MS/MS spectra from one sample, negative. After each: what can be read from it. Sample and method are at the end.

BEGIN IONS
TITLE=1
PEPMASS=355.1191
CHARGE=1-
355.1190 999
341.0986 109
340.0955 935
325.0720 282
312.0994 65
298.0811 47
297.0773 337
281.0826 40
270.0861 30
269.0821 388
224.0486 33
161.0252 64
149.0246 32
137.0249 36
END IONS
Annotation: The ion is C20H19O6-. (p = 1.00). Collision energy 27.5.
Assigned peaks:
- m/z 355.1190 C20H19O6- precursor
- m/z 340.0955 C19H16O6-•
- m/z 325.0720 C18H13O6- (loss of C2H6)
- m/z 297.0773 C17H13O5- (loss of C3H6O)
- m/z 281.0826 C17H13O4- (loss of C3H6O2)
- m/z 269.0821 C16H13O4- (loss of C4H6O2)
- m/z 161.0252 C9H5O3-

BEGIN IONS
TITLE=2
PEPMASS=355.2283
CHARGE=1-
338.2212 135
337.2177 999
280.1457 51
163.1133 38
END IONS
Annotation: Ion C23H31O3-, likely [M-H]- of C23H32O3; structure open. (p = 0.99). Collision energy 27.5.
Assigned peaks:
- m/z 337.2177 C23H29O2- (loss of H2O)
Structure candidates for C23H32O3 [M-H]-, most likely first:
- Cc1cc(O)c(C(C)(C)C)cc1C(O)c1cc(C(C)(C)C)c(O)cc1C (in silico) 0.15
- Cc1cc(C(O)c2cc(C)c(O)c(C(C)(C)C)c2)cc(C(C)(C)C)c1O (in silico) 0.03
- not listed 0.82

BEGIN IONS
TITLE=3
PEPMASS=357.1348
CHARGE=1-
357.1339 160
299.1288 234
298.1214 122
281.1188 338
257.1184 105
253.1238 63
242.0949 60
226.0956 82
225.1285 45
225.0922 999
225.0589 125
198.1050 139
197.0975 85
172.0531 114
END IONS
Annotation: The ion is C20H21O6-. (p = 0.95). Collision energy 27.5.
Assigned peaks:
- m/z 357.1339 C20H21O6- precursor
- m/z 299.1288 C18H19O4- (loss of C2H2O2)
- m/z 298.1214 C18H18O4-•
- m/z 281.1188 C18H17O3- (loss of C2H4O3)
- m/z 257.1184 C16H17O3-
- m/z 253.1238 C17H17O2-
- m/z 225.1285 C16H17O-
- m/z 225.0922 C15H13O2-
- m/z 198.1050 C14H14O-•
- m/z 197.0975 C14H13O-
- m/z 172.0531 C11H8O2-•

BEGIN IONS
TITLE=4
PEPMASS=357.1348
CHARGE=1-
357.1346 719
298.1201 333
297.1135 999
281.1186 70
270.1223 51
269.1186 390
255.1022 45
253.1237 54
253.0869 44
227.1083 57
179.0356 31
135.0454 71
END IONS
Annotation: The ion is C20H21O6-. (p = 0.94). Collision energy 27.5.
Assigned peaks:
- m/z 357.1346 C20H21O6- precursor
- m/z 297.1135 C18H17O4- (loss of C2H4O2)
- m/z 281.1186 C18H17O3- (loss of C2H4O3)
- m/z 269.1186 C17H17O3- (loss of C3H4O3)
- m/z 255.1022 C16H15O3-
- m/z 253.1237 C17H17O2-
- m/z 253.0869 C16H13O3-
- m/z 227.1083 C15H15O2-
- m/z 135.0454 C8H7O2-

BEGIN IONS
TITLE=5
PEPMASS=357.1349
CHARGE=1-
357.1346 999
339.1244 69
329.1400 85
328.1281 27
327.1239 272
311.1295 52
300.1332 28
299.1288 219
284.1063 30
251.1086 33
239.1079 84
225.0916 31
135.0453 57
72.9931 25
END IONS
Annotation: The ion is C20H21O6-. (p = 0.99). Collision energy 27.5.
Assigned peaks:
- m/z 357.1346 C20H21O6- precursor
- m/z 339.1244 C20H19O5- (loss of H2O)
- m/z 329.1400 C19H21O5- (loss of CO)
- m/z 327.1239 C19H19O5- (loss of CH2O)
- m/z 311.1295 C19H19O4- (loss of CH2O2)
- m/z 299.1288 C18H19O4- (loss of C2H2O2)
- m/z 284.1063 C17H16O4-•
- m/z 251.1086 C17H15O2-
- m/z 239.1079 C16H15O2-
- m/z 225.0916 C15H13O2-
- m/z 135.0453 C8H7O2-
- m/z 72.9931 C2HO3-

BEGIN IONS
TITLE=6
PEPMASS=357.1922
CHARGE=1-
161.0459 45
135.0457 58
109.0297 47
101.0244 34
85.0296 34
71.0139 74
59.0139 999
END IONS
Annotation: Ion C18H29O7-, likely [M-H]- of C18H30O7; structure open. (p = 0.95). Collision energy 27.5.
Assigned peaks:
- m/z 161.0459 C6H9O5-
- m/z 135.0457 C8H7O2-
- m/z 109.0297 C6H5O2-
- m/z 71.0139 C3H3O2-
- m/z 59.0139 C2H3O2-

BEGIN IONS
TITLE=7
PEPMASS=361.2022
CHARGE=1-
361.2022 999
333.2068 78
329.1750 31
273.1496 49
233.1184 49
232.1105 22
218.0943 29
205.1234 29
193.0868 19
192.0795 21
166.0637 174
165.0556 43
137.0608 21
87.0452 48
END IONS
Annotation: Ion C21H29O5-, likely [M-H]- of C21H30O5; structure open. (p = 0.99). Collision energy 27.5.
Assigned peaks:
- m/z 361.2022 C21H29O5- precursor
- m/z 333.2068 C20H29O4- (loss of CO)
- m/z 273.1496 C17H21O3- (loss of C4H8O2)
- m/z 233.1184 C14H17O3-
- m/z 232.1105 C14H16O3-•
- m/z 218.0943 C13H14O3-•
- m/z 205.1234 C13H17O2-
- m/z 193.0868 C11H13O3-
- m/z 192.0795 C11H12O3-•
- m/z 166.0637 C9H10O3-•
- m/z 165.0556 C9H9O3-
- m/z 137.0608 C8H9O2-
- m/z 87.0452 C4H7O2-
Structure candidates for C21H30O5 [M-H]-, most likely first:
- COCC(=O)C1C(C)(C)CCCC1(C)C1=C(O)C(=O)C(C(C)C)=CC1=O 0.26
- Brassicicene T, COCC1(O)CCC2C1=CC1(C)C(=O)C(=O)C(C(C)C)=C1CC(O)C2C 0.04
- COC1C2=C(C(=O)C(=O)C(C(C)C)=C2O)C2(C)CCCC(C)(C)C2C1O 0.03
- not listed 0.67

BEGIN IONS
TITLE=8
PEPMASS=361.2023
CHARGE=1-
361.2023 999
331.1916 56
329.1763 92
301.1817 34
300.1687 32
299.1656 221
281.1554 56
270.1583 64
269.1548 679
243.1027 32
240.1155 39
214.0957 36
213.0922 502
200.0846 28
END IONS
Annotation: Ion C21H29O5-, likely [M-H]- of C21H30O5; structure open. (p = 0.98). Collision energy 27.5.
Assigned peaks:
- m/z 361.2023 C21H29O5- precursor
- m/z 331.1916 C20H27O4- (loss of CH2O)
- m/z 329.1763 C20H25O4- (loss of CH4O)
- m/z 301.1817 C19H25O3- (loss of C2H4O2)
- m/z 299.1656 C19H23O3- (loss of C2H6O2)
- m/z 281.1554 C19H21O2- (loss of C2H8O3)
- m/z 269.1548 C18H21O2- (loss of C3H8O3)
- m/z 243.1027 C15H15O3-
- m/z 213.0922 C14H13O2-

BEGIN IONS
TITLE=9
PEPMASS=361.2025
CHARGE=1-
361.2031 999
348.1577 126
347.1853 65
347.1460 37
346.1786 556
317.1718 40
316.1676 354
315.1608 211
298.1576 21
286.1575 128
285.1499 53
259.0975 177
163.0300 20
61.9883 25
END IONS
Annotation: Ion C21H29O5-, likely [M-H]- of C21H30O5; structure open. (p = 1.00). Collision energy 27.5.
Assigned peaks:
- m/z 361.2031 C21H29O5- precursor
- m/z 346.1786 C20H26O5-•
- m/z 316.1676 C19H24O4-•
- m/z 315.1608 C19H23O4- (loss of C2H6O)
- m/z 286.1575 C18H22O3-•
- m/z 285.1499 C18H21O3- (loss of C3H8O2)
- m/z 259.0975 C15H15O4-

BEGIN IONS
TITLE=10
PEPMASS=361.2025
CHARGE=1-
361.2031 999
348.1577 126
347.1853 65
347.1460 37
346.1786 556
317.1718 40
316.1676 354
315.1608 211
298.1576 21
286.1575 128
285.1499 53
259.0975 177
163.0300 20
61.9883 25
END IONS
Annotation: Ion C21H29O5-, likely [M-H]- of C21H30O5; structure open. (p = 1.00). Collision energy 27.5.
Assigned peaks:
- m/z 361.2031 C21H29O5- precursor
- m/z 346.1786 C20H26O5-•
- m/z 316.1676 C19H24O4-•
- m/z 315.1608 C19H23O4- (loss of C2H6O)
- m/z 286.1575 C18H22O3-•
- m/z 285.1499 C18H21O3- (loss of C3H8O2)
- m/z 259.0975 C15H15O4-

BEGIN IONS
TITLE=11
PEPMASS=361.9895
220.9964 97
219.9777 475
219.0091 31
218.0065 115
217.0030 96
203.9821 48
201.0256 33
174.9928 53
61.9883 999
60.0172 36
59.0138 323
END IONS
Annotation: Not annotated. Collision energy 27.5.

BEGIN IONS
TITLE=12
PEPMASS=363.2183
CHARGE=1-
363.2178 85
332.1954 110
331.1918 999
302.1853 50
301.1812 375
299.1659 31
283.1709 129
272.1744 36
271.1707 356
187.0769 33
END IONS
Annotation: Ion C21H31O5-, likely [M-H]- of C21H32O5; structure open. (p = 0.98). Collision energy 27.5.
Assigned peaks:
- m/z 363.2178 C21H31O5- precursor
- m/z 331.1918 C20H27O4- (loss of CH4O)
- m/z 301.1812 C19H25O3- (loss of C2H6O2)
- m/z 283.1709 C19H23O2- (loss of C2H8O3)
- m/z 271.1707 C18H23O2- (loss of C3H8O3)

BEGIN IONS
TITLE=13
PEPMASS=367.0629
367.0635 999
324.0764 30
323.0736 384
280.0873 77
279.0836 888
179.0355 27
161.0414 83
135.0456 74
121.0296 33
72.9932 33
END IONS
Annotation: No confident match or formula. Collision energy 27.5.

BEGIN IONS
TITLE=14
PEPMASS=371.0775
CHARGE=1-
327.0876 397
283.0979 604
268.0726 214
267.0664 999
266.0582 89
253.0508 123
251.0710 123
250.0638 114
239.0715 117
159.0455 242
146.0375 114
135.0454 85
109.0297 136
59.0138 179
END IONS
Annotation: Ion C19H15O8-, likely [M-H]- of C19H16O8; structure open. (p = 1.00). Collision energy 27.5.
Assigned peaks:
- m/z 327.0876 C18H15O6- (loss of CO2)
- m/z 283.0979 C17H15O4- (loss of C2O4)
- m/z 267.0664 C16H11O4-
- m/z 253.0508 C15H9O4-
- m/z 251.0710 C16H11O3-
- m/z 250.0638 C16H10O3-•
- m/z 239.0715 C15H11O3-
- m/z 159.0455 C10H7O2-
- m/z 146.0375 C9H6O2-•
- m/z 135.0454 C8H7O2-
- m/z 109.0297 C6H5O2-
- m/z 59.0138 C2H3O2-

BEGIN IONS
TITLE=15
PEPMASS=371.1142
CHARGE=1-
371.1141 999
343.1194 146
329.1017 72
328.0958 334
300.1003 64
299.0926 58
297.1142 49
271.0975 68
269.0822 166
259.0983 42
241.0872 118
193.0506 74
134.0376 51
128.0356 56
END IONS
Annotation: Ion formula probably C20H19O7-. (p = 0.84). Collision energy 27.5.
Assigned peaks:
- m/z 371.1141 C20H19O7- precursor
- m/z 343.1194 C19H19O6- (loss of CO)
- m/z 328.0958 C18H16O6-•
- m/z 300.1003 C17H16O5-•
- m/z 299.0926 C17H15O5- (loss of C3H4O2)
- m/z 297.1142 C18H17O4- (loss of C2H2O3)
- m/z 271.0975 C16H15O4-
- m/z 269.0822 C16H13O4-
- m/z 259.0983 C15H15O4-
- m/z 241.0872 C15H13O3-
- m/z 193.0506 C10H9O4-
- m/z 134.0376 C8H6O2-•

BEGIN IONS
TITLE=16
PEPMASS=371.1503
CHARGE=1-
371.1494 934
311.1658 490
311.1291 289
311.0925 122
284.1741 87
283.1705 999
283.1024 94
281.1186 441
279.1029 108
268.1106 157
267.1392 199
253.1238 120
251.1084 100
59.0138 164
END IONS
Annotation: Ion formula probably C21H23O6-. (p = 0.89). Collision energy 27.5.
Assigned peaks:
- m/z 371.1494 C21H23O6- precursor
- m/z 311.1291 C19H19O4- (loss of C2H4O2)
- m/z 311.0925 C18H15O5- (loss of C3H8O)
- m/z 283.1705 C19H23O2- (loss of C2O4)
- m/z 281.1186 C18H17O3- (loss of C3H6O3)
- m/z 279.1029 C18H15O3- (loss of C3H8O3)
- m/z 268.1106 C17H16O3-•
- m/z 267.1392 C18H19O2-
- m/z 253.1238 C17H17O2-
- m/z 251.1084 C17H15O2-
- m/z 59.0138 C2H3O2-

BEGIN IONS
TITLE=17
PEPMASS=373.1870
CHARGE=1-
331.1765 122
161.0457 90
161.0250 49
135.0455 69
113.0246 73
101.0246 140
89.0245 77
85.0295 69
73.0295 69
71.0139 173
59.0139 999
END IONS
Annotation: Ion C18H29O8-, likely [M-H]- of C18H30O8; structure open. (p = 0.95). Collision energy 27.5.
Assigned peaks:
- m/z 331.1765 C16H27O7- (loss of C2H2O)
- m/z 161.0457 C6H9O5-
- m/z 161.0250 C9H5O3-
- m/z 135.0455 C8H7O2-
- m/z 113.0246 C5H5O3-
- m/z 101.0246 C4H5O3-
- m/z 89.0245 C3H5O3-
- m/z 85.0295 C4H5O2-
- m/z 73.0295 C3H5O2-
- m/z 71.0139 C3H3O2-
- m/z 59.0139 C2H3O2-

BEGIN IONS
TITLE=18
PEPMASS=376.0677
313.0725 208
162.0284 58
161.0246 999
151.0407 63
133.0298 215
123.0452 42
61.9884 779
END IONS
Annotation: Unassigned. Collision energy 27.5.

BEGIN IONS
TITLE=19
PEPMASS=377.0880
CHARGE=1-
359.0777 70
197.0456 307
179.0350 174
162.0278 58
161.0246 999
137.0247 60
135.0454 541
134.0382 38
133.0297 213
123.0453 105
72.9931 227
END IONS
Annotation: Ion C18H17O9-, likely [M-H]- of C18H18O9; structure open. (p = 0.87). Collision energy 27.5.
Assigned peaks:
- m/z 359.0777 C18H15O8- (loss of H2O)
- m/z 197.0456 C9H9O5-
- m/z 179.0350 C9H7O4-
- m/z 161.0246 C9H5O3-
- m/z 137.0247 C7H5O3-
- m/z 135.0454 C8H7O2-
- m/z 133.0297 C8H5O2-
- m/z 123.0453 C7H7O2-
- m/z 72.9931 C2HO3-

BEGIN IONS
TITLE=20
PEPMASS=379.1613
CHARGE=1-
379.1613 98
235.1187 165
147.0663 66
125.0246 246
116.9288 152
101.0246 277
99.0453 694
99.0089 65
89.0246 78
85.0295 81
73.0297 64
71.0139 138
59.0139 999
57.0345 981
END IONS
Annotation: Ion C16H27O10-, likely [M-H]- of C16H28O10; structure open. (p = 0.98). Collision energy 27.5.
Assigned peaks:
- m/z 379.1613 C16H27O10- precursor
- m/z 235.1187 C10H19O6-
- m/z 147.0663 C6H11O4-
- m/z 125.0246 C6H5O3-
- m/z 101.0246 C4H5O3-
- m/z 99.0453 C5H7O2-
- m/z 99.0089 C4H3O3-
- m/z 89.0246 C3H5O3-
- m/z 85.0295 C4H5O2-
- m/z 73.0297 C3H5O2-
- m/z 71.0139 C3H3O2-
- m/z 59.0139 C2H3O2-
- m/z 57.0345 C3H5O-
Structure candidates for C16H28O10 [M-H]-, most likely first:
- CCC(C)OC1OC(COC(=O)CC(C)(O)CC(=O)O)C(O)C(O)C1O (in silico) 0.12
- CC(C)COC1OC(COC(=O)CC(C)(O)CC(=O)O)C(O)C(O)C1O (in silico) 0.05
- not listed 0.83
